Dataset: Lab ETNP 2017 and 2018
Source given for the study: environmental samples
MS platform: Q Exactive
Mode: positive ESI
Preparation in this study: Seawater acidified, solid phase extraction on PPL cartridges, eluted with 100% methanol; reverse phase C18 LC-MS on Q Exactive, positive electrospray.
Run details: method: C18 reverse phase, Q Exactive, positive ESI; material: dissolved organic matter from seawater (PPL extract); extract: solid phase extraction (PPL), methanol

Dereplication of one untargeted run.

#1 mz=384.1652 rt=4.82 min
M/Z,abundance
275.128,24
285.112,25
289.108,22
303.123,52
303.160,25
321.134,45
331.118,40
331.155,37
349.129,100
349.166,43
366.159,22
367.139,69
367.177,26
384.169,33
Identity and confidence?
Composition C18H26NO8+; not identified further. Confidence 1.00.
Peaks:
- 275.128: C16H19O4+
- 285.112: C17H17O4+ (loss of CH9NO4)
- 289.108: C16H17O5+ (loss of C2H9NO3)
- 303.123: C17H19O5+ (loss of CH7NO3)
- 321.134: C17H21O6+ (loss of CH5NO2)
- 331.118: C18H19O6+ (loss of 2 H2O + NH3)
- 349.129: C18H21O7+ (loss of H2O + NH3)
- 367.139: C18H23O8+ (loss of NH3)
- 384.169: precursor

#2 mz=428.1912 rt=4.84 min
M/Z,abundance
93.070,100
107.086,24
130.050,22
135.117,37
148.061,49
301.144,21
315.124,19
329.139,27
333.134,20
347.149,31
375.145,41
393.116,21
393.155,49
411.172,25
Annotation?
Composition C20H30NO9+; not identified further. Confidence 0.98.
Peaks:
- 93.070: C7H9+
- 107.086: C8H11+
- 135.117: C10H15+
- 301.144: C18H21O4+
- 315.124: C18H19O5+
- 329.139: C19H21O5+ (loss of CH9NO4)
- 333.134: C18H21O6+ (loss of C2H9NO3)
- 347.149: C19H23O6+ (loss of CH7NO3)
- 375.145: C20H23O7+ (loss of 2 H2O + NH3)
- 393.155: C20H25O8+ (loss of H2O + NH3)

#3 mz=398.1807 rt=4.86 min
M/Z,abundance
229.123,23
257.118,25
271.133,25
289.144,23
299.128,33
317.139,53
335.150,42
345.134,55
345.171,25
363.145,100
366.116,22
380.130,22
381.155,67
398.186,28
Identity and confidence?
C19H28NO8+; most likely C19H24O8 as [M+NH4]+. No structure assigned. Confidence 0.96.
Peaks:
- 229.123: C15H17O2+
- 257.118: C16H17O3+
- 271.133: C17H19O3+
- 289.144: C17H21O4+
- 299.128: C18H19O4+ (loss of CH9NO4)
- 317.139: C18H21O5+ (loss of CH7NO3)
- 335.150: C18H23O6+ (loss of CH5NO2)
- 345.134: C19H21O6+ (loss of 2 H2O + NH3)
- 363.145: C19H23O7+ (loss of H2O + NH3)
- 381.155: C19H25O8+ (loss of NH3)
- 398.186: precursor
